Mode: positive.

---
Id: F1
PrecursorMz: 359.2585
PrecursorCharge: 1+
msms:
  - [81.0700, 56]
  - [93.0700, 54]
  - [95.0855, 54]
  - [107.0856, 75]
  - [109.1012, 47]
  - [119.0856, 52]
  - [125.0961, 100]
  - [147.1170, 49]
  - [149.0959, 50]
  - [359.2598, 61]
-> Tentative composition C23H35O3+. Observed at 4.3 min.
Fragment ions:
- 359.2598 = C23H35O3+ precursor
- 149.0959 = C10H13O+
- 147.1170 = C11H15+
- 125.0961 = C8H13O+
- 119.0856 = C9H11+
- 109.1012 = C8H13+
- 107.0856 = C8H11+
- 95.0855 = C7H11+
- 93.0700 = C7H9+
- 81.0700 = C6H9+

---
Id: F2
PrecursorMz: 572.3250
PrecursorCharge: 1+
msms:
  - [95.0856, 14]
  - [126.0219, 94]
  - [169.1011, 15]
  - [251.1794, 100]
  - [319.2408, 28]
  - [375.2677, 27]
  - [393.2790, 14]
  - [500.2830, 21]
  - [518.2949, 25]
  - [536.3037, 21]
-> Composition C29H50NO8S+; not identified further. Likely class: Steroids and steroid derivatives. Observed at 4.3 min.
Fragment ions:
- 536.3037 = C29H46NO6S+ (2 H2O lost)
- 518.2949 = C29H44NO5S+ (3 H2O lost)
- 500.2830 = C29H42NO4S+ (H8O4 lost)
- 393.2790 = C27H37O2+
- 375.2677 = C27H35O+
- 251.1794 = C19H23+
- 169.1011 = C13H13+
- 126.0219 = C2H8NO3S+
- 95.0856 = C7H11+

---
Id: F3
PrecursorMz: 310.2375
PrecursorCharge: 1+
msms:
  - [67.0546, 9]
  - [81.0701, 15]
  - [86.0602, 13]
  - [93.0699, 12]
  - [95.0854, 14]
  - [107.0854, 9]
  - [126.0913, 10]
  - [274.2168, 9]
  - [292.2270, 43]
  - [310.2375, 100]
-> Composition C18H32NO3+; not identified further. Observed at 4.3 min.
Fragment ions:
- 310.2375 = C18H32NO3+ precursor
- 292.2270 = C18H30NO2+ (H2O lost)
- 274.2168 = C18H28NO+ (2 H2O lost)
- 126.0913 = C7H12NO+
- 107.0854 = C8H11+
- 95.0854 = C7H11+
- 93.0699 = C7H9+
- 86.0602 = C4H8NO+
- 81.0701 = C6H9+
- 67.0546 = C5H7+

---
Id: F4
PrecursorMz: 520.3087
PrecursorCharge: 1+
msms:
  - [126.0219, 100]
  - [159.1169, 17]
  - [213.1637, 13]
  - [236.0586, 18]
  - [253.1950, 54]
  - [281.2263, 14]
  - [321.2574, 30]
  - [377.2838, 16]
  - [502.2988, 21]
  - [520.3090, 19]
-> Tentative composition C29H46NO5S+. Observed at 4.3 min.
Fragment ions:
- 520.3090 = C29H46NO5S+ precursor
- 502.2988 = C29H44NO4S+ (H2O lost)
- 377.2838 = C27H37O+
- 321.2574 = C24H33+
- 281.2263 = C21H29+
- 253.1950 = C19H25+
- 236.0586 = C8H14NO5S+
- 213.1637 = C16H21+
- 159.1169 = C12H15+
- 126.0219 = C2H8NO3S+

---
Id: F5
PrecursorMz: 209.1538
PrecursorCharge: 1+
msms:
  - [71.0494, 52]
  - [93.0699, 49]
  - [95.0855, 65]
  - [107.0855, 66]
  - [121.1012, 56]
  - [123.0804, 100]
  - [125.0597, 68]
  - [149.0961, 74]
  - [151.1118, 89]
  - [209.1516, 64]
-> Not annotated. Observed at 4.4 min.

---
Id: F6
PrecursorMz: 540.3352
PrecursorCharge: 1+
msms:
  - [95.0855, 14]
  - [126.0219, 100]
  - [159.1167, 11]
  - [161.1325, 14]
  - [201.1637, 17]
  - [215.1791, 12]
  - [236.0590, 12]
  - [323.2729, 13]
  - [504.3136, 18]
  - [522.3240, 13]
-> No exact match. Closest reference: (((7a,12b)-7,12-dihydroxy-24-oxocholan-24-yl)amino)ethanesulfonic acid, CC(CCC(=O)NCCS(=O)(=O)O)C1CCC2C3C(O)CC4CCCCC4(C)C3CC(O)C12C ([M+H-H2O]+ 482.2935), shifted by +58.0419 (+C3H6O). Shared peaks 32, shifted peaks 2. That gives C29H50NO6S+. The link is tentative. Observed at 4.4 min.
Fragment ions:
- 215.1791 = C16H23+
- 201.1637 = C15H21+
- 161.1325 = C12H17+
- 159.1167 = C12H15+
- 126.0219 = C2H8NO3S+
- 95.0855 = C7H11+

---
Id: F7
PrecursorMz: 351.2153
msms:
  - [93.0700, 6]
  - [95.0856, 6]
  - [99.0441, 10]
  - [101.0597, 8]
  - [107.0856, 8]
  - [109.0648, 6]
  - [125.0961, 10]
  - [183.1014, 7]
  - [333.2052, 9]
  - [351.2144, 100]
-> Unassigned. Observed at 4.4 min.

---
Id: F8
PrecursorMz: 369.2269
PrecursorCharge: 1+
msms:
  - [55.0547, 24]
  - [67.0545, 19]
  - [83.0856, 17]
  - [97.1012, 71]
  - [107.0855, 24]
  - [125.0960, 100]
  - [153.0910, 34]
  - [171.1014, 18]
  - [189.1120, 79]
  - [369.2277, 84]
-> Composition C20H33O6+; not identified further. Observed at 4.4 min.
Fragment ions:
- 369.2277 = C20H33O6+ precursor
- 189.1120 = C9H17O4+
- 171.1014 = C9H15O3+
- 153.0910 = C9H13O2+
- 125.0960 = C8H13O+
- 107.0855 = C8H11+
- 97.1012 = C7H13+
- 83.0856 = C6H11+
- 67.0545 = C5H7+
- 55.0547 = C4H7+

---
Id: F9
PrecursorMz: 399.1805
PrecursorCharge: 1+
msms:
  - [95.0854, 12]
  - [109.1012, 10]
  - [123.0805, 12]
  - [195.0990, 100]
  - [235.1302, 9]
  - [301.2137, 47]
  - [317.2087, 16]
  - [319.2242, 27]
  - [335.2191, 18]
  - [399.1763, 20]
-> C18H32NaO6S+; most likely C18H32O6S as [M+Na]+. No structure assigned. Observed at 4.5 min.
Fragment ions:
- 335.2191 = C18H32NaO4+ (O2S lost)
- 319.2242 = C18H32NaO3+ (SO3 lost)
- 317.2087 = C18H30NaO3+ (H2O3S lost)
- 301.2137 = C18H30NaO2+ (H2O4S lost)
- 235.1302 = C12H20NaO3+
- 195.0990 = C9H16NaO3+
- 123.0805 = C8H11O+
- 109.1012 = C8H13+
- 95.0854 = C7H11+

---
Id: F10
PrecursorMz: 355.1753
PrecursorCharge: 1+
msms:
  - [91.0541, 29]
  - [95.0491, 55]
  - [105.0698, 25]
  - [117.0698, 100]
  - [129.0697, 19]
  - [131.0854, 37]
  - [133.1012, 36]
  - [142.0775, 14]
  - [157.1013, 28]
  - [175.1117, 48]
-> C18H27O7+; most likely C18H26O7 as [M+H]+. No structure assigned. Observed at 4.5 min.
Fragment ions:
- 175.1117 = C12H15O+
- 157.1013 = C12H13+
- 142.0775 = C11H10+•
- 133.1012 = C10H13+
- 131.0854 = C10H11+
- 129.0697 = C10H9+
- 117.0698 = C9H9+
- 105.0698 = C8H9+
- 95.0491 = C6H7O+
- 91.0541 = C7H7+

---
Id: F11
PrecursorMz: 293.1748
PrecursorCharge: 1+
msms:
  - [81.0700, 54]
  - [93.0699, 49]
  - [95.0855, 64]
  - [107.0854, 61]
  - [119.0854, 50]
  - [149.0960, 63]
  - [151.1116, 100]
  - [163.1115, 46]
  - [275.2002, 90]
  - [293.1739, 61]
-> Composition C17H25O4+; not identified further. Observed at 4.5 min.
Fragment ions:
- 293.1739 = C17H25O4+ precursor
- 163.1115 = C11H15O+
- 151.1116 = C10H15O+
- 149.0960 = C10H13O+
- 119.0854 = C9H11+
- 107.0854 = C8H11+
- 95.0855 = C7H11+
- 93.0699 = C7H9+
- 81.0700 = C6H9+

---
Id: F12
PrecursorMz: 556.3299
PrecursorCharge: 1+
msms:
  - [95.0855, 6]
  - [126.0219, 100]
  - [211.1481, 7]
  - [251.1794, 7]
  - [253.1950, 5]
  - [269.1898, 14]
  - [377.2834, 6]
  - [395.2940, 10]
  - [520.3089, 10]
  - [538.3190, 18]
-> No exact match. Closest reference: taurohyocholic acid, CC(CCC(=O)NCCS(=O)(=O)O)C1CCC2C3C(O)C(O)C4CC(O)CCC4(C)C3CCC12C ([M+H-H2O]+ 498.2884), shifted by +58.0419 (+C3H6O). 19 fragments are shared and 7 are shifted. Ion formula C29H50NO7S+. The link is tentative. Observed at 4.5 min.
Fragment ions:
- 538.3190 = C29H48NO6S+ (H2O lost)
- 520.3089 = C29H46NO5S+ (2 H2O lost)
- 395.2940 = C27H39O2+
- 377.2834 = C27H37O+
- 269.1898 = C19H25O+
- 211.1481 = C16H19+
- 126.0219 = C2H8NO3S+
- 95.0855 = C7H11+

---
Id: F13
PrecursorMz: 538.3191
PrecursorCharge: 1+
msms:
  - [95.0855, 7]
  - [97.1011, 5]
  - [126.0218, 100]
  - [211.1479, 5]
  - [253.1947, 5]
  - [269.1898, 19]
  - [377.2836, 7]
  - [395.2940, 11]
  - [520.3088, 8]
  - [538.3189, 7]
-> Level 3: related to the [M+H-2H2O]+ ion of taurohyocholic acid, CC(CCC(=O)NCCS(=O)(=O)O)C1CCC2C3C(O)C(O)C4CC(O)CCC4(C)C3CCC12C, with +C3H6O (+58.0419 Da). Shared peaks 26, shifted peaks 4. Ion formula C29H48NO6S+. Treat the relationship as a lead only. Possibly an in-source product of F12. Observed at 4.5 min.
Fragment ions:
- 538.3189 = C29H48NO6S+ precursor
- 395.2940 = C27H39O2+
- 377.2836 = C27H37O+
- 269.1898 = C19H25O+
- 211.1479 = C16H19+
- 126.0218 = C2H8NO3S+
- 95.0855 = C7H11+

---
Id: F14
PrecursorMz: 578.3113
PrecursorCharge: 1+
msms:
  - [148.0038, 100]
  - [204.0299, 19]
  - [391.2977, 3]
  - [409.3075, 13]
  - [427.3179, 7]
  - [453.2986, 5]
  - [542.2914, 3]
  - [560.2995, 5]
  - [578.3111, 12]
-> C29H49NNaO7S+; most likely C29H49NO7S as [M+Na]+. No structure assigned. Observed at 4.5 min.
Fragment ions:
- 578.3111 = C29H49NNaO7S+ precursor
- 560.2995 = C29H47NNaO6S+ (H2O lost)
- 453.2986 = C27H42NaO4+
- 427.3179 = C26H44NaO3+
- 409.3075 = C26H42NaO2+

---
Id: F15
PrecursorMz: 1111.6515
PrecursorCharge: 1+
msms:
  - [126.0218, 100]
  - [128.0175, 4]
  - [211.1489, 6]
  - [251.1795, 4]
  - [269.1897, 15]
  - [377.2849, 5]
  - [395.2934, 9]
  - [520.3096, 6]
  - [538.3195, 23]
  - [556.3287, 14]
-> Composition C58H99N2O14S2+; not identified further. Likely class: Steroids and steroid derivatives. Another ion of the same compound would help confirm this. Observed at 4.5 min.
Fragment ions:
- 377.2849 = C27H37O+
- 269.1897 = C19H25O+
- 211.1489 = C16H19+
- 126.0218 = C2H8NO3S+

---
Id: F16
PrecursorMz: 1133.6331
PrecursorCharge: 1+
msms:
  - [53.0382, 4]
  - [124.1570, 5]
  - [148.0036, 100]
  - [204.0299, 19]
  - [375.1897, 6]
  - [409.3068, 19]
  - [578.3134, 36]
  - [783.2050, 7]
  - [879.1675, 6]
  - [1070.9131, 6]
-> Composition C58H98N2NaO14S2+; not identified further. Likely class: Steroids and steroid derivatives. Another ion of the same compound would help confirm this. Observed at 4.5 min.

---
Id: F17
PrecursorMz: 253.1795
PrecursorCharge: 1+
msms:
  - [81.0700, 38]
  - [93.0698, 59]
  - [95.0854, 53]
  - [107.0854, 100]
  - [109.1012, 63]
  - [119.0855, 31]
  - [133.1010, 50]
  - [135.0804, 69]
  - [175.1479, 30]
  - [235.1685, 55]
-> C15H25O3+; most likely C15H24O3 as [M+H]+. No structure assigned. Observed at 4.5 min.
Fragment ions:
- 235.1685 = C15H23O2+ (H2O lost)
- 175.1479 = C13H19+ (C2H6O3 lost)
- 135.0804 = C9H11O+
- 133.1010 = C10H13+
- 119.0855 = C9H11+
- 109.1012 = C8H13+
- 107.0854 = C8H11+
- 95.0854 = C7H11+
- 93.0698 = C7H9+
- 81.0700 = C6H9+

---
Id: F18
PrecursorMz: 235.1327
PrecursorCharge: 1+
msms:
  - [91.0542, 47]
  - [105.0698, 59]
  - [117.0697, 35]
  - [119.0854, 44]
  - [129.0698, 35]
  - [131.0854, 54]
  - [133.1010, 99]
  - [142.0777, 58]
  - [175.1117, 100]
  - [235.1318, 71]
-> Level 3: related to the [M+H]+ ion of 1-Oxo-ibuprofen, CC(C)C(=O)c1ccc(C(C)C(=O)O)cc1, with +CH2 (+14.0157 Da). (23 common, 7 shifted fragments) That gives C14H18O3 ([M+H]+). Treat the relationship as a lead only. Observed at 4.5 min.
Fragment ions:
- 235.1318 = C14H19O3+ precursor
- 175.1117 = C12H15O+ (C2H4O2 lost)
- 142.0777 = C11H10+•
- 133.1010 = C10H13+
- 131.0854 = C10H11+
- 129.0698 = C10H9+
- 119.0854 = C9H11+
- 117.0697 = C9H9+
- 105.0698 = C8H9+
- 91.0542 = C7H7+

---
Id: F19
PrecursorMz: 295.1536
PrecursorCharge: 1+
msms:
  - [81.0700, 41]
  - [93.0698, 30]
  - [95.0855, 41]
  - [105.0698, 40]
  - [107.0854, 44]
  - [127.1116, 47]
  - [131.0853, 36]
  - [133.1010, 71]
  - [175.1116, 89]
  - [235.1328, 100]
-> C16H23O5+; most likely C16H22O5 as [M+H]+. No structure assigned. Observed at 4.5 min.
Fragment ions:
- 235.1328 = C14H19O3+ (C2H4O2 lost)
- 175.1116 = C12H15O+
- 133.1010 = C10H13+
- 131.0853 = C10H11+
- 127.1116 = C8H15O+
- 107.0854 = C8H11+
- 105.0698 = C8H9+
- 95.0855 = C7H11+
- 93.0698 = C7H9+
- 81.0700 = C6H9+

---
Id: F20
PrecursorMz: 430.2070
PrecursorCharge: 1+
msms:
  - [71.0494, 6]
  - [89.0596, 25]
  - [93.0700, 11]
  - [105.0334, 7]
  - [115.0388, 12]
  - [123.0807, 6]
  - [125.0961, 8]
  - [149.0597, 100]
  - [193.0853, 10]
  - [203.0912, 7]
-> C20H32NO9+; most likely C20H28O9 as [M+NH4]+. No structure assigned. Likely class: Benzene and substituted derivatives. Observed at 4.6 min.
Ranked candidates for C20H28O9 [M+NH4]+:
- O=C(CCCC(=O)OCCOCCOC(=O)c1ccccc1)OCCOCCO (in silico): 13%
- none of these: 87%
Fragment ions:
- 203.0912 = C9H15O5+
- 193.0853 = C11H13O3+
- 149.0597 = C9H9O2+
- 125.0961 = C8H13O+
- 123.0807 = C8H11O+
- 115.0388 = C5H7O3+
- 105.0334 = C7H5O+
- 93.0700 = C7H9+
- 89.0596 = C4H9O2+
- 71.0494 = C4H7O+

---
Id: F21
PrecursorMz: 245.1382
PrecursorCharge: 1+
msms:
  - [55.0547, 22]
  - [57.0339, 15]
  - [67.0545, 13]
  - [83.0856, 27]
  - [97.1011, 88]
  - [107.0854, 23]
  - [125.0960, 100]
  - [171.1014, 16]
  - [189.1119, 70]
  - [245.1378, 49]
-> Composition C12H21O5+; not identified further. Observed at 4.6 min.
Fragment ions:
- 245.1378 = C12H21O5+ precursor
- 189.1119 = C9H17O4+ (C3H4O lost)
- 171.1014 = C9H15O3+ (C3H6O2 lost)
- 125.0960 = C8H13O+
- 107.0854 = C8H11+
- 97.1011 = C7H13+
- 83.0856 = C6H11+
- 67.0545 = C5H7+
- 57.0339 = C3H5O+
- 55.0547 = C4H7+

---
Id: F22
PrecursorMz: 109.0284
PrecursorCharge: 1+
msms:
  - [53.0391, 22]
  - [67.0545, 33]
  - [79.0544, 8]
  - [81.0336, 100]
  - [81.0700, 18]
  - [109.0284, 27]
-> Composition C6H5O2+; not identified further. Observed at 4.6 min.
Ranked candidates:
- 5-Hydroxymethyl-2-furancarboxaldehyde, O=Cc1ccc(CO)o1 as [M+H-H2O]+: 43%
- 1,4-benzoquinone, O=C1C=CC(=O)C=C1 as [M+H]+: 4%
- none of these: 53%
Fragment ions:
- 109.0284 = C6H5O2+ precursor
- 81.0336 = C5H5O+ (CO lost)
- 53.0391 = C4H5+ (C2O2 lost)

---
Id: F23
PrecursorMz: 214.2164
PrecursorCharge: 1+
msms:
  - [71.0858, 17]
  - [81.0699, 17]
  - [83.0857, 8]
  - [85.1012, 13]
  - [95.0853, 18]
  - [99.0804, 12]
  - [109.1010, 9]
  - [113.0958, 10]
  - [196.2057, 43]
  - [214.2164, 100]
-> C13H28NO+; most likely C13H27NO as [M+H]+. No structure assigned. Observed at 4.6 min.
Fragment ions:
- 214.2164 = C13H28NO+ precursor
- 196.2057 = C13H26N+ (H2O lost)
- 113.0958 = C7H13O+
- 109.1010 = C8H13+
- 99.0804 = C6H11O+
- 95.0853 = C7H11+
- 85.1012 = C6H13+
- 83.0857 = C6H11+
- 81.0699 = C6H9+
- 71.0858 = C5H11+

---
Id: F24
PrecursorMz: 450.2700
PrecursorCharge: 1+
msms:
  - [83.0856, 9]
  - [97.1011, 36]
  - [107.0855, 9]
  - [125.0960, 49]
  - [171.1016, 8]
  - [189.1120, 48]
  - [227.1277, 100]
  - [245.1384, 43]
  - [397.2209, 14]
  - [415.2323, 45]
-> Tentative composition C21H40NO9+. Observed at 4.6 min.
Fragment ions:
- 415.2323 = C21H35O8+ (H2O + NH3 lost)
- 397.2209 = C21H33O7+ (2 H2O + NH3 lost)
- 245.1384 = C12H21O5+
- 227.1277 = C12H19O4+
- 189.1120 = C9H17O4+
- 171.1016 = C9H15O3+
- 125.0960 = C8H13O+
- 107.0855 = C8H11+
- 97.1011 = C7H13+
- 83.0856 = C6H11+

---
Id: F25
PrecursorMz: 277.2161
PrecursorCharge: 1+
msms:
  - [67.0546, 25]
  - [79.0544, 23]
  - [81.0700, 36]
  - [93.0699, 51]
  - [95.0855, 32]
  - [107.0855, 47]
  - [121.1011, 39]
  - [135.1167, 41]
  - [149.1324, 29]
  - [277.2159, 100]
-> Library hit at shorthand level: FA 18:3;O | C18H30O3 | [M+H-H2O]+. Only the carbons, unsaturation and extra oxygens of the chain are known. (fatty acid). Observed at 4.7 min.
Fragment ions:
- 277.2159 = C18H29O2+ precursor
- 149.1324 = C11H17+
- 135.1167 = C10H15+
- 121.1011 = C9H13+
- 107.0855 = C8H11+
- 95.0855 = C7H11+
- 93.0699 = C7H9+
- 81.0700 = C6H9+
- 79.0544 = C6H7+
- 67.0546 = C5H7+

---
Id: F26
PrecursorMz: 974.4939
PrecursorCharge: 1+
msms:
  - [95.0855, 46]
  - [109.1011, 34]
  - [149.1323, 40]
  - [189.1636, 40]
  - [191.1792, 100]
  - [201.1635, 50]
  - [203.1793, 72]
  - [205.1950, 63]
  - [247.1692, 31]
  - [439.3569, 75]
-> [M+NH4]+ of C47H72O20: Betavulgaroside III, CC1(C)CCC2(C(=O)OC3OC(CO)C(O)C(O)C3O)CCC3(C)C(=CCC4C5(C)CCC(OC6OC(C(=O)O)C(O)C(OC(OCC(=O)O)C(O)C(=O)O)C6O)C(C)(C)C5CCC43C)C2C1, or an isomer much like it. Likely class: Prenol lipids. Observed at 4.7 min.
Ranked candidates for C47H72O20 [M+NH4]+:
- Betavulgaroside III, CC1(C)CCC2(C(=O)OC3OC(CO)C(O)C(O)C3O)CCC3(C)C(=CCC4C5(C)CCC(OC6OC(C(=O)O)C(O)C(OC(OCC(=O)O)C(O)C(=O)O)C6O)C(C)(C)C5CCC43C)C2C1: 20%
- none of these: 80%
Fragment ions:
- 439.3569 = C30H47O2+
- 247.1692 = C16H23O2+
- 205.1950 = C15H25+
- 203.1793 = C15H23+
- 201.1635 = C15H21+
- 191.1792 = C14H23+
- 189.1636 = C14H21+
- 149.1323 = C11H17+
- 109.1011 = C8H13+
- 95.0855 = C7H11+

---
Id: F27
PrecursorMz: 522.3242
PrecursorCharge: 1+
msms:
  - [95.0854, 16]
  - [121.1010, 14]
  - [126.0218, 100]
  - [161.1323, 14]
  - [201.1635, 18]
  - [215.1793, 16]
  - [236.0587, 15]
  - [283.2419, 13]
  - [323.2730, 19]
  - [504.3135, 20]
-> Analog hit: (((7a,12b)-7,12-dihydroxy-24-oxocholan-24-yl)amino)ethanesulfonic acid | CC(CCC(=O)NCCS(=O)(=O)O)C1CCC2C3C(O)CC4CCCCC4(C)C3CC(O)C12C | [M+H-2H2O]+ | delta +58.0419 | +C3H6O. 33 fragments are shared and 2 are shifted. That gives C29H48NO5S+. The scaffold is a hypothesis. Observed at 4.7 min.
Fragment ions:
- 215.1793 = C16H23+
- 201.1635 = C15H21+
- 161.1323 = C12H17+
- 126.0218 = C2H8NO3S+
- 121.1010 = C9H13+
- 95.0854 = C7H11+

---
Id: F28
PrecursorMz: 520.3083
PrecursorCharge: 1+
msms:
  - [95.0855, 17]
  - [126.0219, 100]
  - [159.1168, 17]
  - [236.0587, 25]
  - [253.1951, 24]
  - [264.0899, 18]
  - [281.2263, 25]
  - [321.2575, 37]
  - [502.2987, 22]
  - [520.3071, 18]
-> Tentative composition C29H46NO5S+. Observed at 4.7 min.
Fragment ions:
- 520.3071 = C29H46NO5S+ precursor
- 502.2987 = C29H44NO4S+ (H2O lost)
- 321.2575 = C24H33+
- 281.2263 = C21H29+
- 264.0899 = C10H18NO5S+
- 253.1951 = C19H25+
- 236.0587 = C8H14NO5S+
- 159.1168 = C12H15+
- 126.0219 = C2H8NO3S+
- 95.0855 = C7H11+

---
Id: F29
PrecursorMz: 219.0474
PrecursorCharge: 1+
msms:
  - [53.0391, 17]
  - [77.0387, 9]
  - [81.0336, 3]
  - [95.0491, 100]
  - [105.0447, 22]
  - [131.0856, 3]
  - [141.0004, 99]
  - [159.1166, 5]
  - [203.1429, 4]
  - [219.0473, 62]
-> Best structure, with high confidence: Diphenylsulfone, O=S(=O)(c1ccccc1)c1ccccc1 (C12H10O2S, [M+H]+). Likely class: Benzene and substituted derivatives. Observed at 4.8 min.
Ranked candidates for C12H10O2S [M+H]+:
- Diphenylsulfone, O=S(=O)(c1ccccc1)c1ccccc1: 92%
- none of these: 8%
Fragment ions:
- 219.0473 = C12H11O2S+ precursor
- 141.0004 = C6H5O2S+ (C6H6 lost)
- 95.0491 = C6H7O+
- 77.0387 = C6H5+ phenyl
- 53.0391 = C4H5+

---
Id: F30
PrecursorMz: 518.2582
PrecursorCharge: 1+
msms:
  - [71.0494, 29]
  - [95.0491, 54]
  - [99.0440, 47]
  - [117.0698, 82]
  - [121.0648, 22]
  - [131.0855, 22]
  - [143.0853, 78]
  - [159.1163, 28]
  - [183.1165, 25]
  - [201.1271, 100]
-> C24H40NO11+; most likely C24H36O11 as [M+NH4]+. No structure assigned. Observed at 4.8 min.
Fragment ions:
- 201.1271 = C14H17O+
- 183.1165 = C14H15+
- 159.1163 = C12H15+
- 143.0853 = C11H11+
- 131.0855 = C10H11+
- 121.0648 = C8H9O+
- 117.0698 = C9H9+
- 99.0440 = C5H7O2+
- 95.0491 = C6H7O+
- 71.0494 = C4H7O+

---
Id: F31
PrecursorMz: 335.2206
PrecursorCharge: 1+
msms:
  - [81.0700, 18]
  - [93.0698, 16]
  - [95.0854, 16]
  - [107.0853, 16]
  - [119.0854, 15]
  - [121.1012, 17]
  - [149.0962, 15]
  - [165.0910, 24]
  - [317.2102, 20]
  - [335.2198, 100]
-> Composition C20H31O4+; not identified further. Observed at 4.8 min.
Fragment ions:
- 335.2198 = C20H31O4+ precursor
- 317.2102 = C20H29O3+ (H2O lost)
- 165.0910 = C10H13O2+
- 149.0962 = C10H13O+
- 121.1012 = C9H13+
- 119.0854 = C9H11+
- 107.0853 = C8H11+
- 95.0854 = C7H11+
- 93.0698 = C7H9+
- 81.0700 = C6H9+

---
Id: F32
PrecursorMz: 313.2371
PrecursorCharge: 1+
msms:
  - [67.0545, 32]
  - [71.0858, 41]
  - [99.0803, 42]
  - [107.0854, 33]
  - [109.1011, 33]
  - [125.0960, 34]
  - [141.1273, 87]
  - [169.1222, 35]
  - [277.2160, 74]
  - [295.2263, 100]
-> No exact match. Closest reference: FA 18:2;O3 ([M+H-H2O]+ 311.2217), shifted by +2.0157 (+H2). (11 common, 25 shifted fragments) Ion formula C18H33O4+. Treat the relationship as a lead only. Observed at 4.8 min.
Fragment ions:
- 295.2263 = C18H31O3+ (H2O lost)
- 277.2160 = C18H29O2+ (2 H2O lost)
- 125.0960 = C8H13O+
- 109.1011 = C8H13+
- 107.0854 = C8H11+
- 99.0803 = C6H11O+
- 71.0858 = C5H11+
- 67.0545 = C5H7+

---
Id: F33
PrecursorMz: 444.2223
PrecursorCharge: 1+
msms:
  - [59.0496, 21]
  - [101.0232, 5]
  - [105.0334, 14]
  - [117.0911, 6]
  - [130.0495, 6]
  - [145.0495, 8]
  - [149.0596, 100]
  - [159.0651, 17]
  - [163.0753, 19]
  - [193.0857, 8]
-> C21H34NO9+; most likely C21H30O9 as [M+NH4]+. No structure assigned. Likely class: Benzene and substituted derivatives. Observed at 4.8 min.
Fragment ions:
- 193.0857 = C11H13O3+
- 163.0753 = C10H11O2+
- 159.0651 = C7H11O4+
- 149.0596 = C9H9O2+
- 145.0495 = C6H9O4+
- 117.0911 = C6H13O2+
- 105.0334 = C7H5O+
- 101.0232 = C4H5O3+
- 59.0496 = C3H7O+

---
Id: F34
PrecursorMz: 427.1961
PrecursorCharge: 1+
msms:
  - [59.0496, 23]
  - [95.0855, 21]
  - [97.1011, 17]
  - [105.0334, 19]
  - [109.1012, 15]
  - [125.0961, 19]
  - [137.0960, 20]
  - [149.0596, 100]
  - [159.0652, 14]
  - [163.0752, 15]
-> Tentative composition C21H31O9+. Another ion of the same compound would help confirm this. Observed at 4.8 min.
Fragment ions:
- 163.0752 = C10H11O2+
- 159.0652 = C7H11O4+
- 149.0596 = C9H9O2+
- 137.0960 = C9H13O+
- 125.0961 = C8H13O+
- 109.1012 = C8H13+
- 105.0334 = C7H5O+
- 97.1011 = C7H13+
- 95.0855 = C7H11+
- 59.0496 = C3H7O+

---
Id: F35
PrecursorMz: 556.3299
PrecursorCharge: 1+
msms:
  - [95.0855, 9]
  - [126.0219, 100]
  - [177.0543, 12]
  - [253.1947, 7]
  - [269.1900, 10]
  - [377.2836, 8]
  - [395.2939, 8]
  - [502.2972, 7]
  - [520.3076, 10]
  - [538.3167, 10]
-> Composition C29H50NO7S+; not identified further. Likely class: Steroids and steroid derivatives. Observed at 4.9 min.
Fragment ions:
- 520.3076 = C29H46NO5S+ (2 H2O lost)
- 502.2972 = C29H44NO4S+ (3 H2O lost)
- 395.2939 = C27H39O2+
- 377.2836 = C27H37O+
- 269.1900 = C19H25O+
- 253.1947 = C19H25+
- 177.0543 = C10H9O3+
- 126.0219 = C2H8NO3S+
- 95.0855 = C7H11+

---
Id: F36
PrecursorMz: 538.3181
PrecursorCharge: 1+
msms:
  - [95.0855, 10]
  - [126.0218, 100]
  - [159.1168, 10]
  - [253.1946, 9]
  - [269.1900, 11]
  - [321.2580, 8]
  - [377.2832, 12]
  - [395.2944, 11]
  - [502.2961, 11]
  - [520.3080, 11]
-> Composition C29H48NO6S+; not identified further. Likely class: Steroids and steroid derivatives. Observed at 4.9 min.
Fragment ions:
- 520.3080 = C29H46NO5S+ (H2O lost)
- 395.2944 = C27H39O2+
- 377.2832 = C27H37O+
- 321.2580 = C24H33+
- 269.1900 = C19H25O+
- 253.1946 = C19H25+
- 159.1168 = C12H15+
- 126.0218 = C2H8NO3S+
- 95.0855 = C7H11+

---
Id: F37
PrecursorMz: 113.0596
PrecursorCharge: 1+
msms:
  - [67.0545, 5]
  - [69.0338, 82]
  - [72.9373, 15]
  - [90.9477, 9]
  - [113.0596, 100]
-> Composition C6H9O2+; not identified further. Observed at 4.9 min.
Ranked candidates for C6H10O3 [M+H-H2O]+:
- (Hydroxyethyl)methacrylate, C=C(C)C(=O)OCCO: 44%
- none of these: 56%
Fragment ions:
- 113.0596 = C6H9O2+ precursor
- 69.0338 = C4H5O+ (C2H4O lost)
- 67.0545 = C5H7+ (CH2O2 lost)

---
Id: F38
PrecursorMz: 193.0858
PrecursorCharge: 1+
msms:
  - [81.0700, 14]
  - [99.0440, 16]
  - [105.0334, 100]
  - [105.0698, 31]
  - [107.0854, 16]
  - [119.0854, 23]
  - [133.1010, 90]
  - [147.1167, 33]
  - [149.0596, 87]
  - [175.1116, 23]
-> Composition C11H13O3+; not identified further. Observed at 4.9 min.
Fragment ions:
- 149.0596 = C9H9O2+ (C2H4O lost)
- 119.0854 = C9H11+ (C2H2O3 lost)
- 107.0854 = C8H11+ (C3H2O3 lost)
- 105.0698 = C8H9+ (C3H4O3 lost)
- 105.0334 = C7H5O+ (C4H8O2 lost)
- 99.0440 = C5H7O2+ (C6H6O lost)
- 81.0700 = C6H9+

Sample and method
Source given for the study: environmental samples
Acquired on: Q Exactive
Preparation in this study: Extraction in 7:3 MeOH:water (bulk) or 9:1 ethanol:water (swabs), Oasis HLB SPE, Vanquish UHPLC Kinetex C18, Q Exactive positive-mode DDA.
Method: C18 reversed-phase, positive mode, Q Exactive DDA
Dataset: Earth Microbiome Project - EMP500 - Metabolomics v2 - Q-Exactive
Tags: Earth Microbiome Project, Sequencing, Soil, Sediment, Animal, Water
